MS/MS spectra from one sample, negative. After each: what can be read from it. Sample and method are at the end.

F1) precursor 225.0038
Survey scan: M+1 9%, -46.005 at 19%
137.023 100 C7H5O3- (loss of C2O4)
153.018 31 C7H5O4- (loss of C2O3)
181.014 31 C8H5O5- (loss of CO2)
225.000 12 C9H5O7- precursor
ID: Ion formula C9H5O7-; adduct and structure open. Retention time: 470 s. Energy setting: 30.

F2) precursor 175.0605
57.033 6 C3H5O-
59.013 56 C2H3O2-
71.013 25 C3H3O2-
71.049 10 C4H7O-
85.028 22 C4H5O2- (loss of C3H6O3)
87.008 39 C3H3O3- (loss of C4H8O2)
114.018 4
115.003 77 C4H3O4- (loss of C3H8O)
115.039 39 C5H7O3- (loss of C2H4O2)
133.050 100 C5H9O4- (loss of C2H2O)
175.060 13 C7H11O5- precursor
ID: Ion formula C7H11O5-; adduct and structure open. Retention time: 471 s. Energy setting: 30.

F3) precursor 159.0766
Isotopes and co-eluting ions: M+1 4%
82.029 8 C4H4NO- (loss of C2H7NO2)
84.044 16 C4H6NO- (loss of C2H5NO2)
85.039 6 C3H5N2O- (loss of C3H6O2)
98.060 4 C5H8NO- (loss of CH3NO2)
111.055 6 C5H7N2O- (loss of CH4O2)
113.071 8 C5H9N2O- (loss of CH2O2)
115.086 12 C5H11N2O- (loss of CO2)
128.034 12 C5H6NO3- (loss of CH5N)
139.050 7
141.066 100 C6H9N2O2- (loss of H2O)
159.077 47 C6H11N2O3- precursor
ID: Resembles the [M-H]- spectrum of Theanine (CCN=C(O)CCC(N)C(=O)O, m/z 173.0932); the precursor differs by -CH2. That gives C6H12N2O3 ([M-H]-). Suggests one CH2 fewer (demethylated form or lower homolog). Retention time: 476 s. Energy setting: 30.

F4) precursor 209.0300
57.033 24 C3H5O-
59.013 22 C2H3O2-
71.013 11 C3H3O2-
72.992 9 C2HO3-
83.013 5 C4H3O2-
85.028 100 C4H5O2-
87.008 42 C3H3O3-
89.023 5 C3H5O3-
97.028 5 C5H5O2-
99.008 8 C4H3O3-
111.008 13 C5H3O3- (loss of CH6O5)
129.018 89 C5H5O4- (loss of CH4O4)
141.018 8
159.029 21
ID: Ion formula C6H9O8-; adduct and structure open. Retention time: 476 s. Energy setting: 30.

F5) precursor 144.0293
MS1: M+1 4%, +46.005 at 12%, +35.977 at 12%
82.029 28 C4H4NO- (loss of CH2O3)
100.039 12 C4H6NO2- (loss of CO2)
144.029 100 C5H6NO4- precursor
ID: C5H6NO4-; most likely C5H7NO4 as [M-H]-. No structure assigned. Retention time: 477 s. Energy setting: 30.
Ranked candidates for C5H7NO4 [M-H]-: 4-hydroxy-5-oxopyrrolidine-2-carboxylic acid, O=C1NC(C(=O)O)CC1O: 0.07 | 2-iminopentanedioic acid, N=C(CCC(=O)O)C(=O)O: 0.04 | 1-hydroxy-5-oxopyrrolidine-2-carboxylic acid, O=C(O)C1CCC(=O)N1O: 0.03 | not listed: 0.86

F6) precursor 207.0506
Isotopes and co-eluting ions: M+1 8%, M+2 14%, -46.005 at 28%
59.013 20 C2H3O2-
71.013 5 C3H3O2-
89.023 5 C3H5O3-
117.018 100 C4H5O4- (loss of C3H6O3)
207.051 6 C7H11O7- precursor
ID: Ion formula C7H11O7-; adduct and structure open. Retention time: 478 s. Energy setting: 30.

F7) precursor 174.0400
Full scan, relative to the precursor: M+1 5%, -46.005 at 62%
70.029 7 C3H4NO-
86.023 5 C3H4NO2- (loss of C3H4O3)
114.019 100 C4H4NO3- (loss of C2H4O2)
174.040 30 C6H8NO5- precursor
ID: Ion formula C6H8NO5-; adduct and structure open. Retention time: 478 s. Energy setting: 30.

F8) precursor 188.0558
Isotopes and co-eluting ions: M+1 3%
83.013 6 C4H3O2-
84.938 7
96.044 4 C5H6NO- (loss of C2H4O4)
98.024 46 C4H4NO2- (loss of C3H6O3)
99.925 41
100.932 9
114.055 47 C5H8NO2- (loss of C2H2O3)
115.920 22
116.071 43 C5H10NO2- (loss of C2O3)
116.927 16
124.039 4 C6H6NO2- (loss of CH2O2 + H2O)
126.055 12 C6H8NO2- (loss of CH2O3)
129.936 7
142.050 100 C6H8NO3- (loss of CH2O2)
142.943 5
144.066 58 C6H10NO3- (loss of CO2)
175.941 7
188.056 81 C7H10NO5- precursor
ID: Ion formula C7H10NO5-; adduct and structure open. Retention time: 479 s. Energy setting: 30.

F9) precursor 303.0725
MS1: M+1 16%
55.018 6 C3H3O-
57.033 5 C3H5O-
59.013 40 C2H3O2-
61.987 9
71.013 100 C3H3O2-
73.028 43 C3H5O2-
83.013 12 C4H3O2-
85.028 48 C4H5O2-
89.023 7 C3H5O3-
95.013 9 C5H3O2-
97.028 5 C5H5O2-
99.008 17 C4H3O3-
101.023 88 C4H5O3-
113.023 54 C5H5O3-
159.029 11 C6H7O5-
161.045 36 C6H9O5-
243.062 4
259.082 4
303.072 57 C12H15O9- precursor
ID: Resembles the [M-H]- spectrum of Phenylacetic acid + 2O, O-Hex (O=C(O)Cc1cc(O)ccc1OC1OC(CO)C(O)C(O)C1O, m/z 329.0878); the precursor differs by -C2H2. That gives C12H16O9 ([M-H]-). Treat the relationship as a lead only. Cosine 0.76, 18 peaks. Retention time: 480 s. Energy setting: 30.

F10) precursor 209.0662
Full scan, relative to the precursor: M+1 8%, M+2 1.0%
57.033 15 C3H5O-
59.013 13 C2H3O2-
71.013 6 C3H3O2-
72.992 3 C2HO3-
85.028 57 C4H5O2-
87.008 21 C3H3O3-
89.023 2 C3H5O3-
99.008 4 C4H3O3-
111.008 6 C5H3O3- (loss of C2H10O4)
129.018 44 C5H5O4- (loss of C2H8O3)
141.018 5 C6H5O4- (loss of CH8O3)
159.029 10 C6H7O5- (loss of CH6O2)
209.066 100 C7H13O7- precursor
ID: C7H13O7-; most likely C7H14O7 as [M-H]-. No structure assigned. Retention time: 481 s. Energy setting: 30.
Ranked candidates for C7H14O7 [M-H]-: 2,4,5,6-tetrahydroxy-3-methoxyhexanoic acid, COC(C(O)C(=O)O)C(O)C(O)CO (in silico): 0.12 | COC(CO)C(O)C(O)C(O)C(=O)O (in silico): 0.03 | not listed: 0.85

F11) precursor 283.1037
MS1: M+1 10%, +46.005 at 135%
59.013 100 C2H3O2-
71.013 87 C3H3O2-
73.028 14 C3H5O2-
83.013 7 C4H3O2-
85.028 19 C4H5O2-
89.023 71 C3H5O3-
95.012 5 C5H3O2-
99.008 5 C4H3O3-
101.023 77 C4H5O3-
113.023 45 C5H5O3-
119.034 35 C4H7O4-
121.050 49 C4H9O4-
143.034 9 C6H7O4-
159.029 4
161.045 30 C6H9O5-
179.055 13 C6H11O6-
283.104 91 C10H19O9- precursor
ID: Level 3: related to the [M-H]- ion of Trehalose, OCC1OC(OC2OC(CO)C(O)C(O)C2O)C(O)C(O)C1O, with -C2H2O2 (-58.0055 Da). So [M-H]- of C10H20O9. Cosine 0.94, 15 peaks. Retention time: 482 s. Energy setting: 30.

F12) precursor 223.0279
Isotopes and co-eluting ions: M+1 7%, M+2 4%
73.010 6 C3H5S-
74.990 32 C2H3OS-
78.958 9
87.007 7 C3H3O3-
91.021 34 C3H7OS-
110.984 19
120.995 34 C3H5O3S-
135.011 100 C4H7O3S- (loss of C3H4O3)
136.990 38 C3H5O4S- (loss of C4H6O2)
179.037 4 C6H11O4S- (loss of CO2)
223.028 43 C7H11O6S- precursor
ID: C7H11O6S-; most likely C7H12O6S as [M-H]-. No structure assigned. Retention time: 487 s. Energy setting: 30.
Ranked candidates for C7H12O6S [M-H]-: O=C(O)C(O)CCSCC(O)C(=O)O (in silico): 0.16 | CC(O)(CSCC(O)C(=O)O)C(=O)O (in silico): 0.03 | not listed: 0.81

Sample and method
Organism or sample type: Arabidopsis thaliana
Instrument: Thermo Q Exactive HF hybrid Orbitrap
Preparation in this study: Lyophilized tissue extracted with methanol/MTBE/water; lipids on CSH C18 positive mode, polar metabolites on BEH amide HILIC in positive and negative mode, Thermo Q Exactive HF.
Material: plant tissue
Method: HILIC amide, negative mode
Title: Arabidopsis Nit1 knockout metabolomics
Accession: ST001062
